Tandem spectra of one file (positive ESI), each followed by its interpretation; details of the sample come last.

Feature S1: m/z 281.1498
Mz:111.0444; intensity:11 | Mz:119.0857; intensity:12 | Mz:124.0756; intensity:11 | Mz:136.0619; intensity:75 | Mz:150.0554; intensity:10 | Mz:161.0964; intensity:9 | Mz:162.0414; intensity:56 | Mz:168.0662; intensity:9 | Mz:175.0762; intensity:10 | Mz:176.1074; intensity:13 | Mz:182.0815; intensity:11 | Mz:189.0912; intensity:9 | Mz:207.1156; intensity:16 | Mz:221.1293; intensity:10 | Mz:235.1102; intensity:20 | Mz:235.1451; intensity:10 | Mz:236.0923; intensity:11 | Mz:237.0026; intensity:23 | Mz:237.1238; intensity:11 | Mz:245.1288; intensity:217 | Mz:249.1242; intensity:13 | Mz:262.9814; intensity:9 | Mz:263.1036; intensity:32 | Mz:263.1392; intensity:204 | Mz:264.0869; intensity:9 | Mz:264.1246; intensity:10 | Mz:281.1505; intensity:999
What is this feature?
Composition C14H21N2O4+; not identified further. RT 130 s.
Structure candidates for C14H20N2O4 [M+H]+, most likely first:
NCCCC(NC(Cc1ccccc1)C(=O)O)C(=O)O (15%)
2,5-bis(propylamino)terephthalic acid, CCCNc1cc(C(=O)O)c(NCCC)cc1C(=O)O (9%)
something else (76%)
Annotated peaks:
m/z 111.0444 C6H7O2+
m/z 119.0857 C9H11+
m/z 124.0756 C7H10NO+
m/z 150.0554 C8H8NO2+
m/z 161.0964 C11H13O+
m/z 168.0662 C8H10NO3+
m/z 175.0762 C11H11O2+
m/z 176.1074 C11H14NO+
m/z 182.0815 C9H12NO3+ (loss of C5H9NO)
m/z 189.0912 C12H13O2+ (loss of C2H8N2O2)
m/z 221.1293 C12H17N2O2+ (loss of C2H4O2)
m/z 235.1451 C13H19N2O2+ (loss of CH2O2)
m/z 236.0923 C12H14NO4+ (loss of C2H7N)
m/z 237.1238 C12H17N2O3+ (loss of C2H4O)
m/z 245.1288 C14H17N2O2+ (loss of 2 H2O)
m/z 249.1242 C13H17N2O3+ (loss of CH4O)
m/z 263.1392 C14H19N2O3+ (loss of H2O)
m/z 281.1505 C14H21N2O4+ precursor

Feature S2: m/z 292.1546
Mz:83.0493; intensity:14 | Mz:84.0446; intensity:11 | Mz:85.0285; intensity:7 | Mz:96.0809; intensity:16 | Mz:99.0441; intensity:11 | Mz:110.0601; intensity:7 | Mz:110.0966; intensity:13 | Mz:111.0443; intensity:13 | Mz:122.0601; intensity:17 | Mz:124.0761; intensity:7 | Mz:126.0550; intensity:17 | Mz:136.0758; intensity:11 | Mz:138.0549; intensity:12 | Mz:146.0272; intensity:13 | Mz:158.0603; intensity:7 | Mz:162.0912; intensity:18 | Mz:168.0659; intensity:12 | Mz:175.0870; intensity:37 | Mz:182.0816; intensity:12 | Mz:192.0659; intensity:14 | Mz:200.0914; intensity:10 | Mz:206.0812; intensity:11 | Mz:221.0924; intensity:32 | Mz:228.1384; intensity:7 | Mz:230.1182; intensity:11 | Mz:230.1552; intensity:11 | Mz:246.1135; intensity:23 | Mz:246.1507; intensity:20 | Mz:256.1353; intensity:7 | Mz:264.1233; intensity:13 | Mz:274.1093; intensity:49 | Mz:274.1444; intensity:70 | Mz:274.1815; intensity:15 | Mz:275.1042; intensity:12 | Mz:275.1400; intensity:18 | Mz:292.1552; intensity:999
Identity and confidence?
Composition C16H22NO4+; not identified further. RT 132 s.
Annotated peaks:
m/z 83.0493 C5H7O+
m/z 84.0446 C4H6NO+
m/z 85.0285 C4H5O2+
m/z 96.0809 C6H10N+
m/z 99.0441 C5H7O2+
m/z 110.0601 C6H8NO+
m/z 110.0966 C7H12N+
m/z 111.0443 C6H7O2+
m/z 122.0601 C7H8NO+
m/z 124.0761 C7H10NO+
m/z 126.0550 C6H8NO2+
m/z 136.0758 C8H10NO+
m/z 138.0549 C7H8NO2+
m/z 158.0603 C10H8NO+
m/z 162.0912 C10H12NO+
m/z 168.0659 C8H10NO3+
m/z 182.0816 C9H12NO3+
m/z 192.0659 C10H10NO3+
m/z 200.0914 C9H14NO4+ (loss of C7H8)
m/z 206.0812 C11H12NO3+ (loss of C5H10O)
m/z 228.1384 C15H18NO+ (loss of CH2O2 + H2O)
m/z 230.1182 C14H16NO2+ (loss of C2H6O2)
m/z 230.1552 C15H20NO+ (loss of CH2O3)
m/z 246.1135 C14H16NO3+ (loss of C2H6O)
m/z 264.1233 C14H18NO4+ (loss of C2H4)
m/z 274.1444 C16H20NO3+ (loss of H2O)
m/z 292.1552 C16H22NO4+ precursor

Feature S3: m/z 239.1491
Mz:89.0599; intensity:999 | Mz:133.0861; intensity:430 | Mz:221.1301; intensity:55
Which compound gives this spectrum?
Composition C10H23O6+; not identified further. Possibly formed in the source. RT 133 s.
Annotated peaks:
m/z 89.0599 C4H9O2+
m/z 133.0861 C6H13O3+

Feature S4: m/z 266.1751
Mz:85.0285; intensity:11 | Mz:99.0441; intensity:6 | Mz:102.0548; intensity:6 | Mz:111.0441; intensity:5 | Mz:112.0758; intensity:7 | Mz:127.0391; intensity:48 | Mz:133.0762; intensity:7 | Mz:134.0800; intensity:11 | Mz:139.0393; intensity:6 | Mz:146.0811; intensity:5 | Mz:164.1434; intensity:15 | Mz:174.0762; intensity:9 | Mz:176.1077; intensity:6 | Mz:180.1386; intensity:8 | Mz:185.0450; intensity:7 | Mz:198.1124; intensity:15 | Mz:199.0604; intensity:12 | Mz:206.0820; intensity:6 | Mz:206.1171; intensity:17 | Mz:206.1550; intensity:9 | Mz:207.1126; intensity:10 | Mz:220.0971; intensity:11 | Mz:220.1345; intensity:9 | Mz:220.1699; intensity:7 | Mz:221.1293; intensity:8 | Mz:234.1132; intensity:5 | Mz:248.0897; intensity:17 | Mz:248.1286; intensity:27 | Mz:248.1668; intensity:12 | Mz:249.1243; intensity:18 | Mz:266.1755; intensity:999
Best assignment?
Composition C15H24NO3+; not identified further. RT 133 s.
Annotated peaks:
m/z 85.0285 C4H5O2+
m/z 99.0441 C5H7O2+
m/z 102.0548 C4H8NO2+
m/z 111.0441 C6H7O2+
m/z 112.0758 C6H10NO+
m/z 127.0391 C6H7O3+
m/z 139.0393 C7H7O3+
m/z 146.0811 C6H12NO3+
m/z 164.1434 C11H18N+
m/z 176.1077 C11H14NO+ (loss of C4H10O2)
m/z 180.1386 C11H18NO+ (loss of C4H6O2)
m/z 198.1124 C10H16NO3+ (loss of C5H8)
m/z 206.1171 C12H16NO2+ (loss of C3H8O)
m/z 206.1550 C13H20NO+ (loss of C2H4O2)
m/z 220.1345 C13H18NO2+ (loss of C2H6O)
m/z 220.1699 C14H22NO+ (loss of CH2O2)
m/z 266.1755 C15H24NO3+ precursor

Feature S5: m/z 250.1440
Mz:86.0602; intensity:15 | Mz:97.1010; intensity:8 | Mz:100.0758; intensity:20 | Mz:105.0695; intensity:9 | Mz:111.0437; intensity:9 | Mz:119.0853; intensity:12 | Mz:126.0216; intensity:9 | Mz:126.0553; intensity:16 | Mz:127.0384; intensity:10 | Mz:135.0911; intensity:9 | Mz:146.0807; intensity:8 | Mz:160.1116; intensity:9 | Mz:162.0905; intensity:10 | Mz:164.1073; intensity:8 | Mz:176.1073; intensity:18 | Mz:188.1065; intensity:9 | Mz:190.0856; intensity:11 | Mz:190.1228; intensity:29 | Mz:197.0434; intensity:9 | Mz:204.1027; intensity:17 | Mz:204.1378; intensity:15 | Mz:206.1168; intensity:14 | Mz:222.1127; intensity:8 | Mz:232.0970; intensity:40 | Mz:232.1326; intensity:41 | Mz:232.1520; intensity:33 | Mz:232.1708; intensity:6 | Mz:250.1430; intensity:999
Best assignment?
Composition C14H20NO3+; not identified further. RT 135 s.
Annotated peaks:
m/z 86.0602 C4H8NO+
m/z 97.1010 C7H13+
m/z 100.0758 C5H10NO+
m/z 105.0695 C8H9+
m/z 111.0437 C6H7O2+
m/z 119.0853 C9H11+
m/z 126.0553 C6H8NO2+
m/z 127.0384 C6H7O3+
m/z 146.0807 C6H12NO3+
m/z 160.1116 C11H14N+ (loss of C3H6O3)
m/z 164.1073 C10H14NO+ (loss of C4H6O2)
m/z 176.1073 C11H14NO+ (loss of C3H6O2)
m/z 188.1065 C12H14NO+ (loss of C2H6O2)
m/z 190.0856 C11H12NO2+ (loss of C3H8O)
m/z 190.1228 C12H16NO+ (loss of C2H4O2)
m/z 204.1027 C12H14NO2+ (loss of C2H6O)
m/z 204.1378 C13H18NO+ (loss of CH2O2)
m/z 222.1127 C12H16NO3+ (loss of C2H4)
m/z 232.1326 C14H18NO2+ (loss of H2O)
m/z 250.1430 C14H20NO3+ precursor

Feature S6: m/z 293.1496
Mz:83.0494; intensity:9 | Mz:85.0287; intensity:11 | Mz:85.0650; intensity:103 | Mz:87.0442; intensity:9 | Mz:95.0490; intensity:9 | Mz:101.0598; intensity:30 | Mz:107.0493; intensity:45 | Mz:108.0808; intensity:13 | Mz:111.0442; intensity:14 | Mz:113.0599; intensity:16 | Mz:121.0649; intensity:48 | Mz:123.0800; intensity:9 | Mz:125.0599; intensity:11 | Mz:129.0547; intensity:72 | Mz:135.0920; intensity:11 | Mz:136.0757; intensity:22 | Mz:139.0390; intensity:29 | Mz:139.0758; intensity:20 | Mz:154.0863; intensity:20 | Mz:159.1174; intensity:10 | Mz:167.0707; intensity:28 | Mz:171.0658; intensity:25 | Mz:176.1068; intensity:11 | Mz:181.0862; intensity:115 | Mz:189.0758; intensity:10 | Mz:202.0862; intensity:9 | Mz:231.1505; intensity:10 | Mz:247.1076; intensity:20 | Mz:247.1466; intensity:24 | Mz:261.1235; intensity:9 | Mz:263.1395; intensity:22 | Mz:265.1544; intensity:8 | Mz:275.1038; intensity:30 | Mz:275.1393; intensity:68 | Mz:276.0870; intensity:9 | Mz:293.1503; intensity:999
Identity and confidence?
Tentative composition C15H21N2O4+. RT 138 s.
Annotated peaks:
m/z 83.0494 C5H7O+
m/z 85.0287 C4H5O2+
m/z 85.0650 C5H9O+
m/z 87.0442 C4H7O2+
m/z 95.0490 C6H7O+
m/z 101.0598 C5H9O2+
m/z 107.0493 C7H7O+
m/z 108.0808 C7H10N+
m/z 111.0442 C6H7O2+
m/z 113.0599 C6H9O2+
m/z 121.0649 C8H9O+
m/z 123.0800 C8H11O+
m/z 125.0599 C7H9O2+
m/z 129.0547 C6H9O3+
m/z 135.0920 C8H11N2+
m/z 136.0757 C8H10NO+
m/z 139.0390 C7H7O3+
m/z 139.0758 C8H11O2+
m/z 154.0863 C8H12NO2+
m/z 159.1174 C12H15+
m/z 167.0707 C9H11O3+
m/z 171.0658 C8H11O4+
m/z 176.1068 C11H14NO+
m/z 181.0862 C10H13O3+
m/z 202.0862 C12H12NO2+ (loss of C3H9NO2)
m/z 231.1505 C14H19N2O+ (loss of CH2O3)
m/z 247.1076 C13H15N2O3+ (loss of C2H6O)
m/z 261.1235 C14H17N2O3+ (loss of CH4O)
m/z 263.1395 C14H19N2O3+ (loss of CH2O)
m/z 265.1544 C14H21N2O3+ (loss of CO)
m/z 275.1393 C15H19N2O3+ (loss of H2O)
m/z 293.1503 C15H21N2O4+ precursor

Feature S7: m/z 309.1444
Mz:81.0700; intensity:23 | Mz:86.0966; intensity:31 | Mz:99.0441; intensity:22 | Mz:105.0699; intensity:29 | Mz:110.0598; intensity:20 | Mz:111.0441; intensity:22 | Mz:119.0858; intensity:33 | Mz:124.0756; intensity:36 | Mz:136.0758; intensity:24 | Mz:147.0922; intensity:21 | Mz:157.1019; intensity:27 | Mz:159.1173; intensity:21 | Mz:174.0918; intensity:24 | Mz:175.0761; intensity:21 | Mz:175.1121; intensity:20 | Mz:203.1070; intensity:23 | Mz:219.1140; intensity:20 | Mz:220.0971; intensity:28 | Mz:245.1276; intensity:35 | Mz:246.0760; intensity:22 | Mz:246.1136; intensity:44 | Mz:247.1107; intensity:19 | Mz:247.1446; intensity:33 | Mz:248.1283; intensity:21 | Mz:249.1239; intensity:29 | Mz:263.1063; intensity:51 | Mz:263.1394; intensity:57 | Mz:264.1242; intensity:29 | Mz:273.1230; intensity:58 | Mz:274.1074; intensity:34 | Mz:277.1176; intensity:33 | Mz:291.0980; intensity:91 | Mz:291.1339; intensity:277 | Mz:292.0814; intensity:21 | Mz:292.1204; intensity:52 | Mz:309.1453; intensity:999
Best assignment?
Composition C15H21N2O5+; not identified further. RT 142 s.
Annotated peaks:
m/z 81.0700 C6H9+
m/z 86.0966 C5H12N+
m/z 99.0441 C5H7O2+
m/z 105.0699 C8H9+
m/z 110.0598 C6H8NO+
m/z 111.0441 C6H7O2+
m/z 119.0858 C9H11+
m/z 124.0756 C7H10NO+
m/z 136.0758 C8H10NO+
m/z 147.0922 C9H11N2+
m/z 157.1019 C12H13+
m/z 159.1173 C12H15+
m/z 174.0918 C11H12NO+
m/z 175.0761 C11H11O2+
m/z 175.1121 C12H15O+
m/z 203.1070 C13H15O2+
m/z 219.1140 C12H15N2O2+ (loss of C3H6O3)
m/z 220.0971 C12H14NO3+ (loss of C3H7NO2)
m/z 246.0760 C13H12NO4+ (loss of C2H9NO)
m/z 246.1136 C14H16NO3+ (loss of CH5NO2)
m/z 247.1446 C14H19N2O2+ (loss of CH2O3)
m/z 248.1283 C14H18NO3+ (loss of CH3NO2)
m/z 249.1239 C13H17N2O3+ (loss of C2H4O2)
m/z 263.1394 C14H19N2O3+ (loss of CH2O2)
m/z 264.1242 C14H18NO4+ (loss of CH3NO)
m/z 273.1230 C15H17N2O3+ (loss of 2 H2O)
m/z 274.1074 C15H16NO4+ (loss of H2O + NH3)
m/z 291.1339 C15H19N2O4+ (loss of H2O)
m/z 309.1453 C15H21N2O5+ precursor

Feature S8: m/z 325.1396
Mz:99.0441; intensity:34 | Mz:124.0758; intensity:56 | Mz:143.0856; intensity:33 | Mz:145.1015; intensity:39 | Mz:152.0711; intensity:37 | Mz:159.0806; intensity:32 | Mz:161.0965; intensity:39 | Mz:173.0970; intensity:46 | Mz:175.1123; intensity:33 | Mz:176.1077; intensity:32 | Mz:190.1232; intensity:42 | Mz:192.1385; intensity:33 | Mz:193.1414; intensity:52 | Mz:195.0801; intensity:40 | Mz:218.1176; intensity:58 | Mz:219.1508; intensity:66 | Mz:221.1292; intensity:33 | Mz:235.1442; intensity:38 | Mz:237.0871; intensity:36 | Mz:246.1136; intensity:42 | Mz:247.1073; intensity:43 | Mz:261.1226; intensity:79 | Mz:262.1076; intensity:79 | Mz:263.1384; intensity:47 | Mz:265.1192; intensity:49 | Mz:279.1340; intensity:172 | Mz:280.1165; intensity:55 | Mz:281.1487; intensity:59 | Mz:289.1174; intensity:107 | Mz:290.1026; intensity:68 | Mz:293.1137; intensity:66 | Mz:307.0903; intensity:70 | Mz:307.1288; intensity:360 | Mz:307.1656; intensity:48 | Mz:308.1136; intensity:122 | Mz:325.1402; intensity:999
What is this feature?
Composition C15H21N2O6+; not identified further. RT 146 s.
Annotated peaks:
m/z 99.0441 C5H7O2+
m/z 124.0758 C7H10NO+
m/z 143.0856 C11H11+
m/z 145.1015 C11H13+
m/z 152.0711 C8H10NO2+
m/z 159.0806 C11H11O+
m/z 161.0965 C11H13O+
m/z 173.0970 C12H13O+
m/z 175.1123 C12H15O+
m/z 176.1077 C11H14NO+
m/z 190.1232 C12H16NO+
m/z 192.1385 C12H18NO+
m/z 195.0801 C14H11O+
m/z 218.1176 C13H16NO2+
m/z 221.1292 C12H17N2O2+
m/z 235.1442 C13H19N2O2+ (loss of C2H2O4)
m/z 237.0871 C11H13N2O4+ (loss of C4H8O2)
m/z 246.1136 C14H16NO3+ (loss of CH5NO3)
m/z 247.1073 C13H15N2O3+ (loss of C2H6O3)
m/z 262.1076 C14H16NO4+ (loss of CH5NO2)
m/z 265.1192 C13H17N2O4+ (loss of C2H4O2)
m/z 279.1340 C14H19N2O4+ (loss of CH2O2)
m/z 290.1026 C15H16NO5+ (loss of H2O + NH3)
m/z 293.1137 C14H17N2O5+ (loss of CH4O)
m/z 307.1288 C15H19N2O5+ (loss of H2O)
m/z 308.1136 C15H18NO6+ (loss of NH3)
m/z 325.1402 C15H21N2O6+ precursor

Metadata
Source given for the study: environmental samples
Acquired on: Q Exactive
Preparation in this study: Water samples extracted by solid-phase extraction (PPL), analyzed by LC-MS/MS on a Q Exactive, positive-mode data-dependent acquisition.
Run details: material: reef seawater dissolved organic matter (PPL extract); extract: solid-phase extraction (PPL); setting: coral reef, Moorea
Project: Environmental Metabolomics from coral reef DOM from Moorea
Repository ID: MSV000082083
